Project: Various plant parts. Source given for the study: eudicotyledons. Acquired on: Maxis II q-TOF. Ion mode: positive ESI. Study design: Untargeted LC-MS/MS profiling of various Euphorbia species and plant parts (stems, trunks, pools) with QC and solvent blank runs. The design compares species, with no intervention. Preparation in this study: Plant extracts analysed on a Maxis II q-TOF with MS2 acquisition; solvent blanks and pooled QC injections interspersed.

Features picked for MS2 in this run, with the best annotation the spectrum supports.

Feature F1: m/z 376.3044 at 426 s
{95.0854: 59 [C7H11+]; 107.0866: 31; 109.0993: 36; 121.1033: 91; 123.1175: 31; 133.1006: 31; 135.1169: 153; 217.1930: 235; 218.1967: 52; 235.2042: 383; 253.2181: 212; 254.2177: 72; 277.2166: 88 [C18H29O2+ (loss of C2H13NO3)]; 281.2473: 112 [C18H33O2+ (loss of C2H9NO3)]; 295.2273: 1000 [C18H31O3+ (loss of C2H11NO2)]; 296.2301: 126; 313.2347: 66; 341.2696: 588 [C20H37O4+ (loss of H2O + NH3)]; 342.2703: 98; 359.2159: 40; 359.2781: 39}
-> Ion C20H42NO5+, likely [M+NH4]+ of C20H38O5; structure open. Likely class: Fatty Acyls.

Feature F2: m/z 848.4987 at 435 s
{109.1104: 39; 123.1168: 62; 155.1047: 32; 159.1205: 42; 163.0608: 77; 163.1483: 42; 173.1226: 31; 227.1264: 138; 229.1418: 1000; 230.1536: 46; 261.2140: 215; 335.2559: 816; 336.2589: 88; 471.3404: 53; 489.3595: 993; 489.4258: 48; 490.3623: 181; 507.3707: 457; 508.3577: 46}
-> Not annotated.

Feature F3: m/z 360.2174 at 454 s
{111.0452: 57; 161.0602: 56 [C10H9O2+ (loss of C11H21NO2)]; 163.0731: 45; 205.0487: 99 [C11H9O4+ (loss of C10H21N)]; 215.0706: 73 [C13H11O3+ (loss of C8H19NO)]; 221.0808: 144 [C12H13O4+ (loss of C9H17N)]; 247.0963: 294 [C14H15O4+ (loss of C7H15N)]; 248.0996: 46; 265.1570: 35; 273.1124: 35; 283.1693: 93 [C19H23O2+ (loss of C2H7NO2)]; 311.1619: 118; 315.1942: 138 [C20H27O3+ (loss of CH3NO)]; 325.1773: 119; 343.1899: 1000 [C21H27O4+ (loss of NH3)]; 344.1940: 163}
-> Ion C21H30NO4+, likely [M+NH4]+ of C21H26O4; structure open.

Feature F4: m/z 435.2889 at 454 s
{95.0856: 68 [C7H11+]; 107.0857: 71 [C8H11+]; 109.0644: 162 [C7H9O+]; 111.0805: 84 [C7H11O+]; 119.0858: 88 [C9H11+]; 121.1024: 143; 133.1008: 74; 135.0799: 85 [C9H11O+]; 145.1011: 108 [C11H13+]; 149.0962: 146 [C10H13O+]; 149.1333: 77; 157.1008: 103 [C12H13+]; 159.0801: 69 [C11H11O+]; 161.1318: 81; 167.1063: 1000 [C10H15O2+]; 171.1174: 73 [C13H15+]; 175.1486: 103; 189.1260: 89; 213.1250: 104; 215.1427: 107 [C15H19O+]; 217.1957: 71 [C16H25+]; 233.1536: 217 [C15H21O2+]; 299.2007: 106 [C20H27O2+ (loss of C9H12O)]; 303.0481: 157; 311.1992: 84 [C21H27O2+ (loss of C8H12O)]; 401.3411: 73; 417.2812: 128; 435.2844: 151 [precursor]}
-> Composition C29H39O3+; not identified further.

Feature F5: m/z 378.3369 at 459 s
{95.0859: 74 [C7H11+]; 109.1016: 96 [C8H13+]; 113.0956: 104 [C7H13O+]; 121.1012: 47; 123.1172: 53; 135.1172: 92; 137.1331: 50 [C10H17+]; 147.1182: 37; 149.1335: 64; 163.1487: 105; 177.1627: 53; 179.1433: 44 [C12H19O+ (loss of C12H25NO)]; 187.1476: 40; 189.1634: 58 [C14H21+ (loss of C10H23NO2)]; 191.1796: 216 [C14H23+ (loss of C10H21NO2)]; 201.1624: 57; 203.1816: 54; 207.1733: 229 [C14H23O+ (loss of C10H21NO)]; 208.1795: 38; 215.1785: 39; 221.1881: 44; 247.2084: 44; 325.2875: 341 [C24H37+ (loss of 2 H2O + NH3)]; 326.2926: 46; 343.2985: 1000 [C24H39O+ (loss of H2O + NH3)]; 344.3027: 198; 361.3091: 874 [C24H41O2+ (loss of NH3)]; 362.3165: 156 [C24H42O2+•]}
-> Ion C24H44NO2+, likely [M+NH4]+ of C24H40O2; structure open. Likely class: Steroids and steroid derivatives.
Structure candidates for C24H40O2 [M+NH4]+, most likely first: Aglaiabbreviatin C, CC(=O)C1CCC2(C)C1CCC1C3(C)CCC(O)C(C)(C)C3CCC12C: 14%; other: 86%

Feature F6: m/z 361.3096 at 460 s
{81.0714: 95; 95.0854: 188 [C7H11+]; 109.1003: 148 [C8H13+]; 121.1015: 96; 123.1173: 136; 135.1174: 236; 149.1328: 114; 163.0745: 96 [C10H11O2+ (loss of C14H30)]; 163.1481: 239; 177.1629: 106 [C13H21+ (loss of C11H20O2)]; 189.1633: 157 [C14H21+ (loss of C10H20O2)]; 191.1760: 340; 203.1799: 110; 205.0495: 133; 207.1749: 472 [C14H23O+ (loss of C10H18O)]; 217.1957: 100 [C16H25+ (loss of C8H16O2)]; 221.0807: 138; 247.0983: 252; 248.0971: 95; 249.1104: 131; 315.1981: 121; 325.2877: 368 [C24H37+ (loss of 2 H2O)]; 343.1905: 750; 343.2986: 1000 [C24H39O+ (loss of H2O)]; 344.1919: 344; 344.3029: 230; 345.2014: 246; 361.3069: 270 [precursor]}
-> Composition C24H41O2+; not identified further. This ion alone may not settle the call.

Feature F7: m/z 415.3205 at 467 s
{93.0693: 154; 95.0852: 178 [C7H11+]; 107.0850: 212 [C8H11+]; 109.1016: 296 [C8H13+]; 119.0856: 150 [C9H11+]; 121.1009: 232; 123.1180: 145; 133.1023: 198; 135.1173: 271; 145.0999: 170; 147.1175: 282; 149.1326: 171; 159.1167: 260; 161.1318: 282; 173.1326: 262 [C13H17+]; 175.1489: 159; 185.1306: 168; 189.1630: 142 [C14H21+]; 201.1641: 201 [C15H21+]; 213.1639: 154 [C16H21+]; 215.1797: 142 [C16H23+]; 243.1717: 226; 367.2970: 158; 379.2979: 569 [C27H39O+ (loss of 2 H2O)]; 385.3119: 236; 397.3094: 1000 [C27H41O2+ (loss of H2O)]; 398.3120: 214; 415.3205: 577 [precursor]}
-> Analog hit: a known compound | CC(CCC(=O)O)C1CCC2C3CC(=O)C4CC(O)CCC4(C)C3CCC12C | [M+H-H2O]+ | delta +42.0470 | +C3H6. That gives C27H43O3+. The link is tentative.

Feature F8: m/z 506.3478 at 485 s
{107.0850: 38; 119.0871: 37; 121.1011: 30; 147.1159: 39; 159.1161: 52; 165.0908: 1000 [C10H13O2+]; 166.0929: 46; 177.0904: 35; 201.1628: 32; 203.1055: 38; 205.1229: 177 [C13H17O2+]; 231.1375: 46 [C15H19O2+]; 247.1689: 47 [C16H23O2+]; 290.1850: 30; 431.3145: 35; 437.3074: 32; 506.3472: 110 [precursor]}
-> Ion C29H48NO6+, likely [M+NH4]+ of C29H44O6; structure open. Likely class: Prenol lipids.

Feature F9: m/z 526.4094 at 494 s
{81.0708: 277 [C6H9+]; 93.0698: 441 [C7H9+]; 95.0852: 318 [C7H11+]; 105.0677: 230; 107.0859: 315 [C8H11+]; 109.1026: 319; 119.0860: 260 [C9H11+]; 121.1010: 346; 123.1183: 239; 133.1027: 306; 135.1170: 1000; 143.1064: 158 [C8H15O2+]; 145.1015: 344 [C11H13+]; 147.1157: 421; 149.1323: 283; 151.1096: 136; 157.1007: 148 [C12H13+]; 159.1163: 262; 161.1310: 230; 163.1122: 134 [C11H15O+]; 163.1477: 156; 173.1326: 436 [C13H17+]; 175.1484: 364; 177.1606: 115; 179.1414: 154; 187.1485: 172 [C14H19+]; 189.1631: 134 [C14H21+]; 231.1736: 115 [C16H23O+]}
-> Ion C30H56NO6+, likely [M+NH4]+ of C30H52O6; structure open.

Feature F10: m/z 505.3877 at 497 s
{99.0813: 101 [C6H11O+]; 107.0859: 146 [C8H11+]; 109.1012: 121 [C8H13+]; 111.0833: 100; 121.1023: 213; 123.1165: 187; 125.0949: 110; 133.1009: 130; 135.1160: 121; 139.0746: 97 [C8H11O2+]; 147.1155: 124; 159.1181: 107; 165.0919: 161 [C10H13O2+]; 189.1649: 82; 201.1627: 208; 203.1769: 276; 205.1201: 303; 237.1565: 83; 329.2452: 665; 330.2493: 83; 409.3088: 95 [C28H41O2+ (loss of C3H12O3)]; 453.3717: 94; 469.3672: 1000 [C31H49O3+ (loss of 2 H2O)]; 470.3736: 167 [C31H50O3+•]; 471.3775: 102; 487.3768: 764 [C31H51O4+ (loss of H2O)]; 488.3811: 182; 505.3867: 918 [precursor]}
-> Composition C31H53O5+; not identified further.

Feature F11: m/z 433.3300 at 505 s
{81.0709: 216; 85.0653: 310; 93.0697: 318; 95.0850: 281 [C7H11+]; 105.0706: 308 [C8H9+]; 107.0850: 369 [C8H11+]; 109.1009: 455 [C8H13+]; 119.0869: 391; 121.1010: 356; 133.1016: 384; 135.1171: 359; 145.1015: 215 [C11H13+]; 147.1166: 406; 149.1319: 414; 159.1165: 423; 161.1324: 583; 173.1311: 339; 175.1484: 358; 177.1642: 323; 193.1569: 250; 209.1506: 262; 215.1779: 306; 227.1803: 233 [C17H23+]; 379.2993: 408 [C27H39O+ (loss of 3 H2O)]; 397.3097: 863 [C27H41O2+ (loss of 2 H2O)]; 415.3199: 1000 [C27H43O3+ (loss of H2O)]; 416.3241: 276; 433.3292: 624 [precursor]}
-> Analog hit: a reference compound | CC(CCCO)C1CCC2C3C(O)CC4CC(O)CCC4(C)C3CC(O)C12C | [M+H-H2O]+ | delta +56.0262 | +C3H4O. Ion formula C27H45O4+. Treat the relationship as a lead only.

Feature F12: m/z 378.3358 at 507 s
{95.0846: 133 [C7H11+]; 107.0845: 59; 109.1002: 90 [C8H13+]; 111.0795: 67 [C7H11O+]; 113.0966: 140 [C7H13O+]; 121.1014: 73; 123.1170: 89; 133.1033: 57; 135.1165: 66; 137.1355: 64; 147.1147: 119; 151.1458: 79; 159.1216: 81; 163.1502: 125; 165.1274: 76 [C11H17O+]; 177.1627: 135; 179.1141: 60; 189.1635: 84 [C14H21+ (loss of C10H23NO2)]; 191.1423: 109 [C13H19O+ (loss of C11H25NO)]; 191.1758: 126; 203.1785: 60; 207.1737: 335 [C14H23O+ (loss of C10H21NO)]; 325.2849: 223; 326.2964: 71; 343.2980: 1000 [C24H39O+ (loss of H2O + NH3)]; 344.3006: 261; 361.3098: 876 [C24H41O2+ (loss of NH3)]; 362.3137: 180}
-> Ion C24H44NO2+, likely [M+NH4]+ of C24H40O2; structure open. Likely class: Steroids and steroid derivatives.
Structure candidates for C24H40O2 [M+NH4]+, most likely first: Aglaiabbreviatin C, CC(=O)C1CCC2(C)C1CCC1C3(C)CCC(O)C(C)(C)C3CCC12C: 13%; other: 87%

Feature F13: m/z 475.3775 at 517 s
{95.0855: 280 [C7H11+]; 107.0858: 267 [C8H11+]; 109.1015: 480 [C8H13+]; 121.1005: 439; 123.1172: 214; 125.0960: 255 [C8H13O+]; 133.1010: 316; 135.1167: 462; 147.1167: 367; 149.1317: 267; 159.1162: 214; 161.1315: 297; 165.1275: 348 [C11H17O+]; 173.1300: 195; 175.1481: 436; 177.1628: 411 [C13H21+]; 183.1369: 232; 191.1773: 192; 201.1627: 364; 203.1797: 388; 421.3450: 284 [C30H45O+ (loss of 3 H2O)]; 423.3636: 334; 439.3551: 822 [C30H47O2+ (loss of 2 H2O)]; 440.3575: 198; 441.3741: 404; 457.3669: 833 [C30H49O3+ (loss of H2O)]; 458.3735: 194 [C30H50O3+•]; 475.3757: 1000 [precursor]}
-> Composition C30H51O4+; not identified further.

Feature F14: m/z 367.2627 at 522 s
{93.0693: 376 [C7H9+]; 105.0694: 359 [C8H9+]; 107.0835: 754; 109.1020: 890 [C8H13+]; 119.0844: 900; 121.1014: 1000; 131.0869: 614; 133.1021: 833; 135.0795: 368 [C9H11O+]; 135.1174: 566; 143.0863: 429 [C11H11+]; 145.1004: 849 [C11H13+]; 149.0991: 294; 157.1019: 715 [C12H13+]; 159.1171: 421; 161.0957: 875 [C11H13O+]; 171.1176: 407 [C13H15+ (loss of C12H20O2)]; 173.1331: 626 [C13H17+ (loss of C12H18O2)]; 175.1488: 353; 183.1155: 323; 185.1336: 271; 187.1458: 565; 197.1318: 316 [C15H17+ (loss of C10H18O2)]; 199.1477: 338 [C15H19+ (loss of C10H16O2)]; 201.1606: 306; 209.1312: 625; 227.1434: 667 [C16H19O+ (loss of C9H16O)]; 349.2532: 622 [C25H33O+ (loss of H2O)]}
-> Composition C25H35O2+; not identified further.
Structure candidates, most likely first: CC(C=O)=CC=CC=C(C)C=CC=C(C)C=CC1C(C)=CC(O)CC1(C)C as [M+H]+: 19%; CC(C=O)=CC=CC=C(C)C=CC=C(C)C=CC1(O)C(C)(C)CCCC1(C)O as [M+H-H2O]+: 8%; other: 73%

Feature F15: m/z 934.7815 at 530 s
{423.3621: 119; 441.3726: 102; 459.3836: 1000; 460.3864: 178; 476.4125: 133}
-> Not annotated.

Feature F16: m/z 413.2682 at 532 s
{81.0697: 77 [C6H9+]; 93.0693: 150 [C7H9+]; 95.0841: 72; 105.0701: 142 [C8H9+]; 107.0869: 97; 109.1018: 81 [C8H13+]; 111.0801: 92 [C7H11O+]; 119.0861: 108 [C9H11+]; 121.1016: 125; 133.1005: 157; 135.1158: 118; 147.1186: 110; 149.1313: 131; 159.1158: 86; 161.1325: 312; 167.0720: 113; 173.1317: 106 [C13H17+]; 177.1265: 79 [C12H17O+]; 215.1780: 76; 221.1171: 152 [C13H17O3+ (loss of C13H20O)]; 229.1201: 95; 229.1949: 335 [C17H25+ (loss of C9H12O4)]; 247.2067: 77; 289.1817: 85; 377.2478: 84 [C26H33O2+ (loss of 2 H2O)]; 385.2761: 96; 395.2614: 268; 413.2678: 1000 [precursor]}
-> Composition C26H37O4+; not identified further.

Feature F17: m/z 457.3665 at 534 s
{109.1012: 158 [C8H13+]; 121.0996: 117; 123.1174: 102; 125.0965: 117 [C8H13O+]; 133.1024: 93; 135.1168: 185; 137.1320: 88 [C10H17+]; 147.1149: 158; 149.1333: 110; 159.1170: 108; 161.1327: 82; 163.1496: 94; 165.1259: 133; 175.1470: 104; 177.1634: 111 [C13H21+]; 187.1476: 83 [C14H19+]; 189.1639: 152 [C14H21+]; 191.1797: 87 [C14H23+]; 193.1600: 117; 201.1664: 80; 203.1795: 121; 207.1736: 95 [C14H23O+]; 215.1788: 82 [C16H23+]; 421.3457: 361 [C30H45O+ (loss of 2 H2O)]; 439.3554: 605 [C30H47O2+ (loss of H2O)]; 440.3564: 100; 441.3689: 95; 457.3665: 1000 [precursor]}
-> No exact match. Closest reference: Panaxadiol, CC1(C)CCCC(C)(C2CCC3(C)C2C(O)CC2C4(C)CCC(O)C(C)(C)C4CCC23C)O1 ([M+H-H2O]+ 443.3884), shifted by +13.9793 (+O -H2). Ion formula C30H49O3+. Treat the relationship as a lead only.

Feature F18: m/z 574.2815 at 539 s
{105.0340: 249 [C7H5O+]; 135.0810: 134 [C9H11O+]; 145.0999: 181; 147.1121: 139; 149.0961: 96 [C10H13O+]; 161.0957: 111 [C11H13O+]; 163.1118: 157 [C11H15O+]; 175.0761: 96 [C11H11O2+]; 183.1151: 86; 191.1095: 116; 191.1413: 119; 195.1143: 96; 197.0930: 120; 205.1209: 84; 211.1085: 132; 225.1229: 130; 237.1253: 113; 249.1675: 115; 253.1190: 86; 253.1534: 90; 255.1308: 145; 267.1724: 232; 277.1619: 127; 285.1804: 123; 295.1687: 915 [C20H23O2+]; 296.1708: 87; 313.1792: 1000 [C20H25O3+]; 417.2065: 301 [C27H29O4+ (loss of C7H11NO3)]}
-> Ion C34H40NO7+, likely [M+NH4]+ of C34H36O7; structure open. Likely class: Prenol lipids.
Structure candidates for C34H36O7 [M+NH4]+, most likely first: Ingenol 3,20-dibenzoate, CC1=CC23C(=O)C(C=C(COC(=O)c4ccccc4)C(O)C2(O)C1OC(=O)c1ccccc1)C1C(CC3C)C1(C)C: 10%; other: 90%

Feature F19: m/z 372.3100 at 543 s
{81.0704: 84 [C6H9+]; 93.0725: 37; 95.0854: 85 [C7H11+]; 97.1005: 45 [C7H13+]; 109.1003: 97 [C8H13+]; 111.1168: 31; 121.1012: 65; 123.1170: 94; 133.1014: 48; 135.1160: 61; 137.1326: 44 [C10H17+]; 147.1189: 50; 149.1329: 52; 151.1483: 61 [C11H19+]; 155.1433: 42 [C10H19O+]; 161.1334: 77; 163.1484: 88; 165.1642: 75 [C12H21+]; 175.1473: 48; 179.1819: 47; 183.1043: 69; 245.2263: 491 [C18H29+ (loss of C3H13NO4)]; 246.2298: 47; 263.2365: 1000 [C18H31O+ (loss of C3H11NO3)]; 264.2399: 106; 337.2719: 534; 338.2743: 76; 355.2858: 60 [C21H39O4+ (loss of NH3)]}
-> [M+NH4]+ of MG 18:2, C21H38O4.

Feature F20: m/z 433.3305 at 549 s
{95.0848: 206 [C7H11+]; 107.0860: 158 [C8H11+]; 109.1004: 290 [C8H13+]; 121.1000: 220; 123.1174: 195; 135.1166: 359; 137.1325: 245 [C10H17+]; 139.0726: 142; 147.1158: 168; 149.0972: 237; 149.1331: 262; 159.1168: 162; 161.1338: 131; 163.1475: 196; 165.1272: 195 [C11H17O+]; 167.1076: 319 [C10H15O2+]; 173.1321: 154 [C13H17+]; 183.1032: 373; 189.1623: 139; 193.1193: 149; 205.1977: 350; 211.1411: 131; 285.2609: 171; 303.2703: 250; 385.3073: 214; 397.3034: 298; 415.3202: 903 [C27H43O3+ (loss of H2O)]; 433.3291: 1000 [precursor]}
-> Composition C27H45O4+; not identified further.
Structure candidates for C27H44O4 [M+H]+, most likely first: Calcitetrol, C=C1C(=CC=C2CCCC3(C)C2CCC3C(C)CCC(O)C(C)(C)O)CC(O)CC1O: 19%; CC(CCC(=O)O)C1CCC2(C)C3CCC4C(C)(C)C(O)CCC4(C)C3C(=O)CC12C: 8%; 1alpha,23S,25-trihydroxycholecalciferol, C=C1C(=CC=C2CCCC3(C)C2CCC3C(C)CC(O)CC(C)(C)O)CC(O)CC1O: 5%; other: 68%
